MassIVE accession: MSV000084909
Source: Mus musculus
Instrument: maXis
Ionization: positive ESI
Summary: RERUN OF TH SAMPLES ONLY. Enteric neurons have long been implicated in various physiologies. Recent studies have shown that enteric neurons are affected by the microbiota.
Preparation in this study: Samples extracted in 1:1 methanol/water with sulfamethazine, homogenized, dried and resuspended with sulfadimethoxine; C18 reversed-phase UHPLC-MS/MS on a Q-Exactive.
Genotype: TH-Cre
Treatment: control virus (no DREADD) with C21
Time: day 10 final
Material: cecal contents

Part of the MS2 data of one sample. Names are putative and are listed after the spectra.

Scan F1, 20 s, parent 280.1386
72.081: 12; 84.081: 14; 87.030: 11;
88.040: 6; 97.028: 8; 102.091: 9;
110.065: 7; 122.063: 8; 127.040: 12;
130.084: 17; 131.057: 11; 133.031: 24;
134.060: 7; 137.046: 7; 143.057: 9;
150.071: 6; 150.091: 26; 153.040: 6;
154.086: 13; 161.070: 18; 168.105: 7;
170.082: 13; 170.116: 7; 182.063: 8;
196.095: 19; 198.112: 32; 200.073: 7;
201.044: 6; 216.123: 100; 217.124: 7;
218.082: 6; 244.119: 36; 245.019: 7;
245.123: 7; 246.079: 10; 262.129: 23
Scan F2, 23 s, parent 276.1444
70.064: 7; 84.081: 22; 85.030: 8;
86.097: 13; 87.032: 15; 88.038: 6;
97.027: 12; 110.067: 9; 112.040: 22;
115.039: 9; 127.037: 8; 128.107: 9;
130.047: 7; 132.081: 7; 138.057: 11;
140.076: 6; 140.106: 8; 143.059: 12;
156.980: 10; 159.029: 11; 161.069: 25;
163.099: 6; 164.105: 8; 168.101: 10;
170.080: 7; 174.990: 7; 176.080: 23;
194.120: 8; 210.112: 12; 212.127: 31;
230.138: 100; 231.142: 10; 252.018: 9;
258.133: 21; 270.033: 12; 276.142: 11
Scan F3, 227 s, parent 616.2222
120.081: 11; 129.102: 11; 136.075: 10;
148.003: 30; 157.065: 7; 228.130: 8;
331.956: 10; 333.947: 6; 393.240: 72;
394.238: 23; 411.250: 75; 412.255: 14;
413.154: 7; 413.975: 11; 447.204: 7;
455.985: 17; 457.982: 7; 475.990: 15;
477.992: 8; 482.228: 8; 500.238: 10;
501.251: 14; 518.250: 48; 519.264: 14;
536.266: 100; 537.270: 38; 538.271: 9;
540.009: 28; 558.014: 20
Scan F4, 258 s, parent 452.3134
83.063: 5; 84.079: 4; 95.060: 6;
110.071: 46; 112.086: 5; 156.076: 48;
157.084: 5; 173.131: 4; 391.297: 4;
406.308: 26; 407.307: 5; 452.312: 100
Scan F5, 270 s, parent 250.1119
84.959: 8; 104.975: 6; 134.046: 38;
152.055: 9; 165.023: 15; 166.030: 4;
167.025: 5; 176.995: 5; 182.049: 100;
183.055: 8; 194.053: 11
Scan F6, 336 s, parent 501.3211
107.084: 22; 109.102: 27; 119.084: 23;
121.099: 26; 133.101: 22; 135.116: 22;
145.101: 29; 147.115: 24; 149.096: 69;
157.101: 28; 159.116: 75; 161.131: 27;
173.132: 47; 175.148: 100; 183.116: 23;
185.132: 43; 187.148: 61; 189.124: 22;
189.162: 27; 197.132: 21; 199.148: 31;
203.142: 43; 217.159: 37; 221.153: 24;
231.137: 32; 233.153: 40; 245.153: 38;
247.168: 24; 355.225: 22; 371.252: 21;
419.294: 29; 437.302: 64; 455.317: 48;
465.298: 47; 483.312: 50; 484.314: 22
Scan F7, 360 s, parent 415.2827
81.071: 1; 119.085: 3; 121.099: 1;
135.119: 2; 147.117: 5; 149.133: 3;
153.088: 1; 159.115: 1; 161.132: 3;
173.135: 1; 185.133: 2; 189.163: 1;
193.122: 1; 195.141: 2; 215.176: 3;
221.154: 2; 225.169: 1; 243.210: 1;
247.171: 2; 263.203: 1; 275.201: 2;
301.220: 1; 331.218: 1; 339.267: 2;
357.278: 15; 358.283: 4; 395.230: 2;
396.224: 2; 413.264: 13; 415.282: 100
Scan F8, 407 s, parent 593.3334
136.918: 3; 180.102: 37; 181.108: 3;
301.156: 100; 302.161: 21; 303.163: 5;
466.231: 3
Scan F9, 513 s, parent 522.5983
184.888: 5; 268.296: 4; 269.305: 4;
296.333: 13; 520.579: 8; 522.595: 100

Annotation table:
F1 (280.1386): C11H22NO7+; most likely C11H21NO7 as [M+H]+. No structure assigned. Likely class: Carboxylic acids and derivatives.
Annotated peaks: m/z 72.081 C4H10N+; m/z 84.081 C5H10N+; m/z 88.040 C3H6NO2+; m/z 97.028 C5H5O2+; m/z 102.091 C5H12NO+; m/z 134.060 C8H8NO+; m/z 150.091 C9H12NO+; m/z 153.040 C4H9O6+; m/z 154.086 C8H12NO2+; m/z 170.082 C8H12NO3+; m/z 170.116 C9H16NO2+; m/z 198.112 C10H16NO3+ (CH6O4 lost); m/z 216.123 C10H18NO4+ (CH2O2 + H2O lost); m/z 244.119 C11H18NO5+ (2 H2O lost); m/z 262.129 C11H20NO6+ (H2O lost)
Structure candidates for C11H21NO7 [M+H]+, most likely first: CC(C)C(NCC(=O)C(O)C(O)C(O)CO)C(=O)O 0.22; N-(1-Deoxy-1-fructosyl)valine, CC(C)C(NCC1(O)OC(CO)C(O)C1O)C(=O)O 0.20; N-(1-deoxy-fructopyranos-1-yl)-valine betaine, CC(C)C(NCC1(O)OCC(O)C(O)C1O)C(=O)O 0.19; CC(C)C(NC(C=O)C(O)C(O)C(O)CO)C(=O)O 0.08; something else 0.31
F2 (276.1444): Composition C12H22NO6+; not identified further. Likely class: Carboxylic acids and derivatives.
Annotated peaks: m/z 70.064 C4H8N+; m/z 84.081 C5H10N+; m/z 86.097 C5H12N+; m/z 88.038 C3H6NO2+; m/z 97.027 C5H5O2+; m/z 112.040 C5H6NO2+; m/z 115.039 C5H7O3+; m/z 128.107 C7H14NO+; m/z 132.081 C9H10N+; m/z 140.106 C8H14NO+; m/z 159.029 C6H7O5+; m/z 168.101 C9H14NO2+; m/z 170.080 C8H12NO3+; m/z 210.112 C11H16NO3+ (CH6O3 lost); m/z 212.127 C11H18NO3+ (CH2O2 + H2O lost); m/z 230.138 C11H20NO4+ (CH2O2 lost); m/z 258.133 C12H20NO5+ (H2O lost); m/z 276.142 precursor
F3 (616.2222): C26H43NNaO10S2+; most likely C26H43NO10S2 as [M+Na]+. No structure assigned. Likely class: Steroids and steroid derivatives. Confidence 0.96.
Annotated peaks: m/z 120.081 C8H10N+; m/z 136.075 C8H10NO+; m/z 519.264 C25H43O9S+ (CNNaOS lost); m/z 536.266 C26H43NNaO7S+ (SO3 lost)
F4 (452.3134): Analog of *NC(Cc1ncc[nH]1)C(=O)O with * = one 18:2 acyl chain; mass difference +34.0055, +H2O2. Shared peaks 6, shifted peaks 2. Formula C24H41N3O5, [M+H]+. Suggests two hydroxyls across a double bond. The link is tentative.
Annotated peaks: m/z 95.060 C5H7N2+; m/z 110.071 C5H8N3+; m/z 112.086 C5H10N3+; m/z 156.076 C6H10N3O2+; m/z 406.308 C23H40N3O3+ (CH2O2 lost); m/z 452.312 precursor
F5 (250.1119): C11H16N5S+; most likely C11H15N5S as [M+H]+. No structure assigned. Likely class: Imidazopyrimidines. Confidence 0.97.
Annotated peaks: m/z 134.046 C5H4N5+; m/z 165.023 C6H5N4S+ (C5H11N lost); m/z 182.049 C6H8N5S+ (C5H8 lost)
Structure candidates for C11H15N5S [M+H]+, most likely first: N-(3-methylbut-2-enyl)-2-methylsulfanyl-7H-purin-6-amine, CSc1nc(NCC=C(C)C)c2[nH]cnc2n1 0.34; something else 0.66
F6 (501.3211): Composition C30H45O6+; not identified further. Confidence 1.00.
Annotated peaks: m/z 107.084 C8H11+; m/z 109.102 C8H13+; m/z 119.084 C9H11+; m/z 133.101 C10H13+; m/z 135.116 C10H15+; m/z 145.101 C11H13+; m/z 147.115 C11H15+; m/z 149.096 C10H13O+; m/z 157.101 C12H13+; m/z 159.116 C12H15+; m/z 161.131 C12H17+; m/z 173.132 C13H17+; m/z 175.148 C13H19+; m/z 183.116 C14H15+; m/z 185.132 C14H17+; m/z 187.148 C14H19+; m/z 197.132 C15H17+; m/z 199.148 C15H19+; m/z 203.142 C14H19O+; m/z 217.159 C15H21O+; m/z 221.153 C14H21O2+; m/z 231.137 C15H19O2+; m/z 233.153 C15H21O2+; m/z 245.153 C16H21O2+; m/z 247.168 C16H23O2+; m/z 355.225 C23H31O3+; m/z 419.294 C29H39O2+ (CH6O4 lost); m/z 437.302 C29H41O3+ (CH2O2 + H2O lost); m/z 455.317 C29H43O4+ (CH2O2 lost); m/z 465.298 C30H41O4+ (2 H2O lost); m/z 483.312 C30H43O5+ (H2O lost)
F7 (415.2827): [M+Na]+ of C24H40O4: Deoxycholic acid, CC(CCC(=O)O)C1CCC2C3CCC4CC(O)CCC4(C)C3CC(O)C12C, or an isomer much like it.
Annotated peaks: m/z 81.071 C6H9+; m/z 119.085 C9H11+; m/z 147.117 C11H15+; m/z 149.133 C11H17+; m/z 153.088 C7H14NaO2+; m/z 161.132 C12H17+; m/z 185.133 C14H17+; m/z 189.163 C14H21+; m/z 193.122 C12H17O2+; m/z 221.154 C14H21O2+; m/z 243.210 C18H27+; m/z 275.201 C18H27O2+; m/z 415.282 precursor
Structure candidates for C24H40O4 [M+Na]+, most likely first: Deoxycholic acid, CC(CCC(=O)O)C1CCC2C3CCC4CC(O)CCC4(C)C3CC(O)C12C 0.44; CC(CCC(=O)O)C1CCC2C3CCC4CC(O)CCC4(C)C3C(O)CC12C 0.06; ChenoDeoxyCholic acid, CC(CCC(=O)O)C1CCC2C3C(O)CC4CC(O)CCC4(C)C3CCC12C 0.05; CC(CCC(=O)O)C1CC(O)C2C3CCC4CC(O)CCC4(C)C3CCC12C 0.03; Avideoxycholic acid, CC(CCC(=O)O)C1C(O)CC2C3CCC4CC(O)CCC4(C)C3CCC21C 0.03; something else 0.39
F8 (593.3334): Composition C33H45N4O6+; not identified further. Likely class: Tetrapyrroles and derivatives.
Annotated peaks: m/z 180.102 C10H14NO2+
F9 (522.5983): Composition C36H76N+; not identified further. Likely class: Organonitrogen compounds. Confidence 0.93.
Annotated peaks: m/z 296.333 C20H42N+; m/z 522.595 precursor
Structure candidates for C36H76N [M]+, most likely first: didecyl(dioctyl)azanium, CCCCCCCCCC[N+](CCCCCCCC)(CCCCCCCC)CCCCCCCCCC 0.05; hexadecyl-dimethyl-octadecylazanium, CCCCCCCCCCCCCCCCCC[N+](C)(C)CCCCCCCCCCCCCCCC 0.04; diethyl(dihexadecyl)azanium, CCCCCCCCCCCCCCCC[N+](CC)(CC)CCCCCCCCCCCCCCCC 0.04; something else 0.87
